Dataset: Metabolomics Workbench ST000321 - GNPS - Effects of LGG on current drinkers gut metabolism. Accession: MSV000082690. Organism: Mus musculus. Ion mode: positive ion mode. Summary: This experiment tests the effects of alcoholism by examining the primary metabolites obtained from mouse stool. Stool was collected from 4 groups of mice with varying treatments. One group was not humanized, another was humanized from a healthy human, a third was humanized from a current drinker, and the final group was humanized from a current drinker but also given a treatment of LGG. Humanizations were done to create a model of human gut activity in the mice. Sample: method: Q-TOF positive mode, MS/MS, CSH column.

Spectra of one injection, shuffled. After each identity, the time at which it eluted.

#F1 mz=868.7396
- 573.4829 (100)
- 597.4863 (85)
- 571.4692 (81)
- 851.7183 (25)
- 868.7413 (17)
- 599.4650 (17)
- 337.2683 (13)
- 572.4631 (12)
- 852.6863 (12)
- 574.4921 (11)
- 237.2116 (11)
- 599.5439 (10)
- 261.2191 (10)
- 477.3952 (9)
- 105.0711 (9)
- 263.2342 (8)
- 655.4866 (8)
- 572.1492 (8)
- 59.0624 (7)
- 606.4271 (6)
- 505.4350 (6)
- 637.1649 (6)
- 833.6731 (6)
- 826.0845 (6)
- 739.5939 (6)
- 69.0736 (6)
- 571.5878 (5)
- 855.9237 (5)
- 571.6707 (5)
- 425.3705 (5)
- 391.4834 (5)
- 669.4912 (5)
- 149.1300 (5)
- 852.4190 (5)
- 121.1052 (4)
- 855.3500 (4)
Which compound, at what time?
Lipid: TG 52:6 (C55H94O6, [M+NH4]+). Retention 9.5 min.
Fragment ions: 261.2191 C18H29O+; 571.4692 C37H63O4+; 572.4631 C36H62NO4+; 573.4829 C37H65O4+; 574.4921 C37H66O4+•; 597.4863 C39H65O4+; 599.4650 C38H63O5+; 868.7413 C55H98NO6+ (precursor)

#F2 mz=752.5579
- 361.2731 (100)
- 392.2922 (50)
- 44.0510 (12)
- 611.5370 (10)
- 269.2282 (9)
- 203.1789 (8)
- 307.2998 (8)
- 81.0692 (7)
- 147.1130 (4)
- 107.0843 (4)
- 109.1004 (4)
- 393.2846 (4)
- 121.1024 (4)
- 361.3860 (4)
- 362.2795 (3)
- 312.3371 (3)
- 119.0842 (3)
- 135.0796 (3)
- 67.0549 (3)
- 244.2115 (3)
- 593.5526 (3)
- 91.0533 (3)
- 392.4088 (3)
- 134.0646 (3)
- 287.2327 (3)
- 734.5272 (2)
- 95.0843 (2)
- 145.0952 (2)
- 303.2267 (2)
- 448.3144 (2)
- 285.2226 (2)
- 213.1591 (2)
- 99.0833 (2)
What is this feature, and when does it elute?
Lipid PE O-38:5 (C43H78NO7P, [M+H]+); chains and positions are not fixed. Retention 6.2 min.
Fragment ions: 81.0692 C6H9+; 107.0843 C8H11+; 109.1004 C8H13+; 203.1789 C15H23+; 361.2731 C23H37O3+; 392.2922 C27H38NO+; 611.5370 C41H71O3+

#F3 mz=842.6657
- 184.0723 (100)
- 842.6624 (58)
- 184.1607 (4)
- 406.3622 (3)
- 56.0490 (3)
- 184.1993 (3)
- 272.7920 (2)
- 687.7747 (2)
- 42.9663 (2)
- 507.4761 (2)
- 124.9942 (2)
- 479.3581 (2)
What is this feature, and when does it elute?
phosphatidylcholine; PC 40:2; C48H92NO8P; [M+H]+. Only the total of carbons and double bonds is known. Retention 7.0 min.
Fragment ions: 184.0723 C5H15NO4P+; 842.6624 C48H93NO8P+ (precursor)

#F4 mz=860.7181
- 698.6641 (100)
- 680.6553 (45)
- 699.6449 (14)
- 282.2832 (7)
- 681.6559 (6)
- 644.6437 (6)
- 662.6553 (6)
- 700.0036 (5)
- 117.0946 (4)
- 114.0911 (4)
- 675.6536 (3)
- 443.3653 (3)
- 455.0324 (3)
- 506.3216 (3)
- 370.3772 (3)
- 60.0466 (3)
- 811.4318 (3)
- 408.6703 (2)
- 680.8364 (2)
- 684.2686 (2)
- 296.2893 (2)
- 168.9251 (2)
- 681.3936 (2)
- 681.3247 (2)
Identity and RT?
Ion C49H98NO10+, likely [M+H]+ of C49H97NO10; structure open. Likely class: Sphingolipids. Retention 7.7 min.
Fragment ions: 662.6553 C47H84N+; 698.6641 C43H88NO5+; 699.6449 C43H87O6+

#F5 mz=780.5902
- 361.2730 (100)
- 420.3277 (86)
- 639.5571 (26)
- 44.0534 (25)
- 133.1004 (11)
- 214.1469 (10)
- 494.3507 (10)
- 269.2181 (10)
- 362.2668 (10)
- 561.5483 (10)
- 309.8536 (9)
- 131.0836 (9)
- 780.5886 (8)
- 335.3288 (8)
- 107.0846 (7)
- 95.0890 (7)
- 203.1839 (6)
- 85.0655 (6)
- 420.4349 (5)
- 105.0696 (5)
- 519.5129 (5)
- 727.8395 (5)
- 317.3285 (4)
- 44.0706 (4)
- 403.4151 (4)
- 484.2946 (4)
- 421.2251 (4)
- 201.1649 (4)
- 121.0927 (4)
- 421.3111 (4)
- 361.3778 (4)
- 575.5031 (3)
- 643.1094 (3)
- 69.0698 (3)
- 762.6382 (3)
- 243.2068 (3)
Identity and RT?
Ion formula C45H83NO7P+; adduct and structure open. Likely class: Glycerophospholipids. Retention 6.8 min.
Fragment ions: 105.0696 C8H9+; 107.0846 C8H11+; 133.1004 C10H13+; 335.3288 C23H43O+; 361.2730 C23H37O3+; 362.2668 C22H36NO3+; 519.5129 C35H67O2+; 639.5571 C42H73NO3+•; 780.5886 C45H83NO7P+ (precursor)

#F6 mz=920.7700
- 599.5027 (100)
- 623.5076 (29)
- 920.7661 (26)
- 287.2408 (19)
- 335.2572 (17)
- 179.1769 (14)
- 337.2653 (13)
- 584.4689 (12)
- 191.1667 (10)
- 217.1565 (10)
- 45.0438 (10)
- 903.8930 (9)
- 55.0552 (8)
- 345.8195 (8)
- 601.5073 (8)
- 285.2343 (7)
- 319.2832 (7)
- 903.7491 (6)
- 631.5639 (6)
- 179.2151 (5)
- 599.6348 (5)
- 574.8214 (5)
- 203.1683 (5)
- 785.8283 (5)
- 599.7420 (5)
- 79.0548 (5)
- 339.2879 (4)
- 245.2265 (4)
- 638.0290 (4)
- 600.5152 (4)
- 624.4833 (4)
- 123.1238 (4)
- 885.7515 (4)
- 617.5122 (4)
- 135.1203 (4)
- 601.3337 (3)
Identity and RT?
Ion formula C59H102NO6+; adduct and structure open. Likely class: Glycerolipids. Retention 9.8 min.
Fragment ions: 79.0548 C6H7+; 191.1667 C13H21N+•; 319.2832 C18H39O4+; 335.2572 C21H35O3+; 339.2879 C21H39O3+; 600.5152 C35H70NO6+; 617.5122 C39H69O5+; 623.5076 C37H69NO6+•; 631.5639 C41H75O4+; 920.7661 C59H102NO6+ (precursor)

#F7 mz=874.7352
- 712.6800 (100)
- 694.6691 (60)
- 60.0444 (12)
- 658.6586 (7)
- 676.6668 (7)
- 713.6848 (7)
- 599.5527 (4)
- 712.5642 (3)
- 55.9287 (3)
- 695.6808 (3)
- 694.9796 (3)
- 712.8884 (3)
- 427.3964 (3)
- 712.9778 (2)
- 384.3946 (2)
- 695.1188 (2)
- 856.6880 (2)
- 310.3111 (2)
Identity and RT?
Lipid HexCer 44:0;O4 (C50H99NO10, [M+H]+); chains and positions are not fixed. Retention 8.0 min.
Fragment ions: 60.0444 C2H6NO+; 694.6691 C44H88NO4+; 712.6800 C44H90NO5+

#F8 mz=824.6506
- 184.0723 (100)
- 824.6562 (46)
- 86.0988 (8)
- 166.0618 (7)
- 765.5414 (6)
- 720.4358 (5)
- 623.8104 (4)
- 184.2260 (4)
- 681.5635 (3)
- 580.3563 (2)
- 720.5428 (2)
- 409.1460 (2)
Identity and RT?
Lipid: PC O-40:4 (C48H90NO7P, [M+H]+). Only the total of carbons and double bonds is known. Retention 6.8 min.
Fragment ions: 166.0618 C5H13NO3P+; 184.0723 C5H15NO4P+; 824.6562 C48H91NO7P+ (precursor)

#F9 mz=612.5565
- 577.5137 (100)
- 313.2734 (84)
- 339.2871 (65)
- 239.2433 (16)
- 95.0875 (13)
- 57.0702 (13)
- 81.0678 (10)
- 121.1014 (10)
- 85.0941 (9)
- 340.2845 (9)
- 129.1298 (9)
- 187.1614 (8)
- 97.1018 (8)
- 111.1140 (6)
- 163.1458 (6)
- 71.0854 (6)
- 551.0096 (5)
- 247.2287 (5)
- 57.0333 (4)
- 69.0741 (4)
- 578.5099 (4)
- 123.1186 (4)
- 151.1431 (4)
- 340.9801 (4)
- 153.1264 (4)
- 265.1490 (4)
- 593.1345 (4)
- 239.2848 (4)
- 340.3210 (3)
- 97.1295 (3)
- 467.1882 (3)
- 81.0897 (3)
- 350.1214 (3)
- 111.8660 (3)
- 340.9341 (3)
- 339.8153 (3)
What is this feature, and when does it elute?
[M+NH4]+ of DG 16:0_18:1, C37H70O5 (rule-based lipid annotation). Retention 7.1 min.
Fragment ions: 57.0333 C3H5O+; 57.0702 C4H9+; 71.0854 C5H11+; 121.1014 C9H13+; 313.2734 C19H37O3+; 339.2871 C21H39O3+; 578.5099 C36H68NO4+

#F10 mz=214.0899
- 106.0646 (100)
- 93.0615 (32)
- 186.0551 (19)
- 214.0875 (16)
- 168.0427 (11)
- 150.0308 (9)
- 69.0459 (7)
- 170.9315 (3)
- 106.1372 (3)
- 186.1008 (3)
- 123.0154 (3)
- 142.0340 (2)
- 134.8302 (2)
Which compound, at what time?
Ion C10H16NO2S+, likely [M+H]+ of C10H15NO2S; structure open. Retention 8.5 min.
Fragment ions: 106.0646 C7H8N+; 214.0875 C10H16NO2S+ (precursor)

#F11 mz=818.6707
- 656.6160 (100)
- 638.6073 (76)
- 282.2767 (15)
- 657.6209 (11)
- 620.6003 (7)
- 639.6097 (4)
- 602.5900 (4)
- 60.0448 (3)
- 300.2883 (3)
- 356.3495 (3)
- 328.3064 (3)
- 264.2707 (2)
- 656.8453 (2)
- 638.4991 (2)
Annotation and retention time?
Ion C46H92NO10+, likely [M+H]+ of C46H91NO10; structure open. Likely class: Sphingolipids. Retention 6.7 min.
Fragment ions: 638.6073 C40H80NO4+; 656.6160 C40H82NO5+

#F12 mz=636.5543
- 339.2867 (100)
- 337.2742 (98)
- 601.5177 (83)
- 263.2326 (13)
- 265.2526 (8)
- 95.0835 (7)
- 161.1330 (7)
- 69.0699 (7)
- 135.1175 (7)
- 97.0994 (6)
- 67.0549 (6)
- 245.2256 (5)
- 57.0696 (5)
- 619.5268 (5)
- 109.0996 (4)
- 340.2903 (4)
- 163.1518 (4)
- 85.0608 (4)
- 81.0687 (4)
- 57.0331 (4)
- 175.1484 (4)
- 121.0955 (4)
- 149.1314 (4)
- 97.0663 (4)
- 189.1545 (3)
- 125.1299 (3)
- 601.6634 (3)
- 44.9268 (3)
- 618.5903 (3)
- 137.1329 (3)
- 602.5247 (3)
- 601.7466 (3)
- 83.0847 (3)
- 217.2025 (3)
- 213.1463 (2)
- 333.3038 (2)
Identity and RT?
Ion formula C39H74NO5+; adduct and structure open. Likely class: Glycerolipids. Retention 6.6 min.
Fragment ions: 57.0696 C4H9+; 67.0549 C5H7+; 69.0699 C5H9+; 245.2256 C18H29+; 337.2742 C24H35N+•; 339.2867 C21H39O3+; 601.5177 C39H69O4+; 619.5268 C39H71O5+

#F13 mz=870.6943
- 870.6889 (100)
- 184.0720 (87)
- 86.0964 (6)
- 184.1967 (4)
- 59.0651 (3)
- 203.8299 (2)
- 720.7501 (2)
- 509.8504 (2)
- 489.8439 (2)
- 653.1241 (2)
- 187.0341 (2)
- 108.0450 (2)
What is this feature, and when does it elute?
PC 42:2, C50H96NO8P, [M+H]+; phosphatidylcholine by its class-specific fragments. Retention 7.8 min.
Fragment ions: 86.0964 C5H12N+; 184.0720 C5H15NO4P+; 870.6889 C50H97NO8P+ (precursor)

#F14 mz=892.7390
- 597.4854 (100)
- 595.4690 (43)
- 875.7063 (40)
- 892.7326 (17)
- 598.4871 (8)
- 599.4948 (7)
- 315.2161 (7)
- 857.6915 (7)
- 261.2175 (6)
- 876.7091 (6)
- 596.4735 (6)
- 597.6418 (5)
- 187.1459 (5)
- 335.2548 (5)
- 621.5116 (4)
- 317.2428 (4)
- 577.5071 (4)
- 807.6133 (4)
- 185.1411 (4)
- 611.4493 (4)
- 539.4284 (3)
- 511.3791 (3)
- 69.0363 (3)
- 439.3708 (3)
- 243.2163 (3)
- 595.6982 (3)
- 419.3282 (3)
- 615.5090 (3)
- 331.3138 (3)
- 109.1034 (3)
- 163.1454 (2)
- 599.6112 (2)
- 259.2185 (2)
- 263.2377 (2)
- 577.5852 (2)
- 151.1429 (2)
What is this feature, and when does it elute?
[M+NH4]+ of TG 54:8, C57H94O6 (rule-based lipid annotation). Retention 9.1 min.
Fragment ions: 315.2161 C17H31O5+; 595.4690 C39H63O4+; 597.4854 C39H65O4+; 875.7063 C57H95O6+; 892.7326 C57H98NO6+ (precursor)
